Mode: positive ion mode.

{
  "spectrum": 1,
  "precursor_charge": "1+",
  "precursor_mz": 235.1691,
  "peaks": {"56.966": 17,"57.071": [28, "C4H9+"],"58.961": 28,"67.055": [10, "C5H7+"],"81.070": [17, "C6H9+"],"91.054": [28, "C7H7+"],"95.049": [6, "C6H7O+"],"95.086": [6, "C7H11+"],"99.987": 8,"105.070": [11, "C8H9+"],"117.998": 7,"119.086": [10, "C9H11+"],"133.101": [6, "C10H13+"],"147.081": [7, "C10H11O+ loss of C5H12O"],"179.106": [10, "C11H15O2+ loss of C4H8"],"189.043": 10,"217.158": [7, "C15H21O+ loss of H2O"],"235.169": [100, "precursor"]}
}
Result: The ion is C15H23O2+. Eluted at 6.2 min.

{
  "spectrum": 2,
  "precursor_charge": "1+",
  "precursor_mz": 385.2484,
  "peaks": {"81.070": 2,"96.045": 1,"97.065": 2,"161.132": 1,"165.066": [17, "C8H9N2O2+"],"181.060": [15, "C8H9N2O3+"],"193.061": [100, "C9H9N2O3+"],"249.123": [68, "C13H17N2O3+"],"249.148": 3,"342.153": 2,"385.247": [53, "precursor"]}
}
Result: Level 4: C23H32N2O3 | [M+H]+. Eluted at 6.3 min.

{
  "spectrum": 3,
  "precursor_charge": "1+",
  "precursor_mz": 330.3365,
  "peaks": {"57.071": [6, "C4H9+"],"70.066": 10,"71.086": [3, "C5H11+"],"85.101": [1, "C6H13+"],"88.076": 14,"102.092": 4,"106.086": 8,"312.325": 5,"330.336": [100, "precursor"]}
}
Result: The ion is C20H44NO2+. Eluted at 6.5 min.

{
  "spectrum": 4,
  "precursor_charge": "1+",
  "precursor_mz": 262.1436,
  "peaks": {"56.965": 1,"57.071": [1, "C4H9+"],"84.960": 2,"90.977": 5,"146.060": [1, "C9H8NO+"],"202.123": [3, "C13H16NO+ loss of C2H4O2"],"203.130": [5, "C13H17NO+•"],"206.081": [3, "C11H12NO3+ loss of C4H8"],"220.935": 1,"232.097": [3, "C13H14NO3+ loss of C2H6"],"246.112": [12, "C14H16NO3+ loss of CH4"],"247.120": 11,"256.958": 1,"262.143": [100, "precursor"]}
}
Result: Ion C15H20NO3+, likely [M+H]+ of C15H19NO3; structure open. Eluted at 6.6 min.

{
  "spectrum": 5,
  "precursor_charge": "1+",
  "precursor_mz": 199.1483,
  "peaks": {"67.055": [19, "C5H7+"],"74.097": 29,"79.055": [38, "C6H7+"],"91.055": [93, "C7H7+"],"97.008": 15,"105.070": [14, "C8H9+ loss of C7H10"],"106.992": 16,"115.054": [24, "C9H7+ loss of C6H12"],"117.070": [20, "C9H9+ loss of C6H10"],"125.003": 27,"128.062": [100, "C10H8+•"],"129.070": [67, "C10H9+ loss of C5H10"],"141.070": [21, "C11H9+ loss of C4H10"],"142.078": [28, "C11H10+•"],"143.085": [28, "C11H11+ loss of C4H8"],"155.085": [17, "C12H11+ loss of C3H8"],"158.003": 16,"199.148": [17, "precursor"]}
}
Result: The ion is C15H19+. Eluted at 6.8 min.

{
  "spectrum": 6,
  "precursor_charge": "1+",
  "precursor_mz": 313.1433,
  "peaks": {"55.055": 2,"62.912": 2,"65.039": 2,"71.086": 2,"81.070": 2,"83.050": [8, "C5H7O+"],"84.960": 13,"91.055": [100, "C7H7+"],"131.085": 2,"149.023": [39, "C8H5O3+"],"174.900": 3,"181.098": 2,"192.911": 8,"215.927": 2,"220.905": 2,"248.900": 9,"266.909": 2,"271.917": 4}
}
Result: [M+H]+ of C19H20O4: Benzyl butyl phthalate, CCCCOC(=O)c1ccccc1C(=O)OCc1ccccc1, or an isomer much like it. Likely class: Benzene and substituted derivatives. Eluted at 7.0 min.
Candidates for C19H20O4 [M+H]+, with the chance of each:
  Benzyl butyl phthalate, CCCCOC(=O)c1ccccc1C(=O)OCc1ccccc1: 0.91
  not listed: 0.09

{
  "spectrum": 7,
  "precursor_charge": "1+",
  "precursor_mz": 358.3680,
  "peaks": {"57.071": [6, "C4H9+"],"58.961": 1,"70.066": 12,"71.086": [3, "C5H11+"],"84.960": 1,"85.102": [1, "C6H13+"],"88.076": 12,"91.054": 1,"102.092": 4,"106.086": 7,"122.074": 1,"139.109": 1,"271.088": 1,"340.356": 6,"358.368": [100, "precursor"]}
}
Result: The ion is C22H48NO2+. Eluted at 7.1 min.

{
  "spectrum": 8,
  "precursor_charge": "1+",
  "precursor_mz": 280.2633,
  "peaks": {"55.055": [72, "C4H7+"],"57.071": [37, "C4H9+"],"67.055": [73, "C5H7+"],"69.071": [92, "C5H9+"],"69.967": 15,"69.971": 36,"71.086": [22, "C5H11+"],"81.070": [95, "C6H9+"],"83.086": [60, "C6H11+"],"93.070": [35, "C7H9+"],"95.086": [98, "C7H11+"],"97.102": [28, "C7H13+"],"109.101": [59, "C8H13+"],"123.117": [24, "C9H15+"],"149.023": 14,"245.225": 51,"263.236": 90,"280.263": [100, "precursor"]}
}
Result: The ion is C18H34NO+. Likely class: Fatty Acyls. Eluted at 7.4 min.

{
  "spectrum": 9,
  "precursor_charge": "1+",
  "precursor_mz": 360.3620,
  "peaks": {"58.066": [18, "C3H8N+"],"91.055": [45, "C7H7+"],"117.070": [8, "C9H9+"],"119.086": [93, "C9H11+"],"240.269": [11, "C16H34N+"],"268.300": [5, "C18H38N+ loss of C7H8"],"331.212": 1,"360.362": [100, "precursor"]}
}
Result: Ion C25H46N+, likely [M]+ of C25H46N; structure open. Eluted at 7.4 min.
Candidates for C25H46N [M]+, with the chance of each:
  (4-ethylphenyl)methyl-dimethyl-tetradecylazanium, CCCCCCCCCCCCCC[N+](C)(C)Cc1ccc(CC)cc1: 0.49
  Cetalkonium, CCCCCCCCCCCCCCCC[N+](C)(C)Cc1ccccc1: 0.13
  not listed: 0.38

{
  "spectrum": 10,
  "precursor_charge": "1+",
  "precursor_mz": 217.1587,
  "peaks": {"55.055": [1, "C4H7+"],"56.965": 1,"57.034": [8, "C3H5O+"],"67.055": [3, "C5H7+"],"79.055": [1, "C6H7+"],"80.948": 3,"91.054": [6, "C7H7+"],"105.070": [4, "C8H9+"],"109.065": [3, "C7H9O+"],"117.070": [14, "C9H9+"],"131.085": [2, "C10H11+ loss of C5H10O"],"133.065": [2, "C9H9O+ loss of C6H12"],"135.080": [3, "C9H11O+ loss of C6H10"],"145.065": [9, "C10H9O+ loss of C5H12"],"161.096": [11, "C11H13O+ loss of C4H8"],"173.097": [3, "C12H13O+ loss of C3H8"],"174.104": [8, "C12H14O+•"],"217.158": [100, "precursor"]}
}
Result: The ion is C15H21O+. Eluted at 7.4 min.

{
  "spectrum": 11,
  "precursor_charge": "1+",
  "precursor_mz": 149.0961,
  "peaks": {"57.913": 8,"65.039": [32, "C5H5+ loss of C5H8O"],"79.055": [45, "C6H7+ loss of C4H6O"],"87.897": 9,"105.034": [100, "C7H5O+ loss of C3H8"],"108.933": 8,"111.044": 10,"121.028": 91,"121.039": 18,"149.095": [45, "precursor"]}
}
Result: The ion is C10H13O+. Eluted at 7.6 min.
Candidates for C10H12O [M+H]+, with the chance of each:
  Cuminaldehyde, CC(C)c1ccc(C=O)cc1: 0.25
  Butyrophenone, CCCC(=O)c1ccccc1: 0.05
  not listed: 0.70

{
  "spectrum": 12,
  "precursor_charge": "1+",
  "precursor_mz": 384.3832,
  "peaks": {"55.055": [3, "C4H7+"],"57.071": [36, "C4H9+"],"60.081": 3,"62.061": [5, "C2H8NO+"],"67.055": 2,"71.086": [21, "C5H11+"],"81.070": [4, "C6H9+"],"83.086": [3, "C6H11+"],"85.102": [4, "C6H13+"],"140.000": 2,"151.994": 3,"166.925": 2,"185.153": [74, "C11H21O2+"],"226.253": [59, "C15H32N+"],"244.263": 10,"362.800": 3,"384.385": [100, "precursor"]}
}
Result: Ion C24H50NO2+, likely [M+H]+ of C24H49NO2; structure open. Eluted at 7.6 min.
Candidates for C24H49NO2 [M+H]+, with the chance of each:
  CCCCCCCCCCCCCNCCOC(=O)CCCCCCCC (in silico): 0.13
  not listed: 0.87

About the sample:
Acquired on: Q Exactive Plus
This injection: method: C18 reverse phase, positive mode, Q Exactive Plus; extract: methanol/dichloromethane/ethyl acetate/acetonitrile 1:1:1:1; material: backyard soil; setting: city: Ladera Ranch; state: CA
Title: Universtiy of Oklahoma USA soils 2019
Tags: soil, citizen science
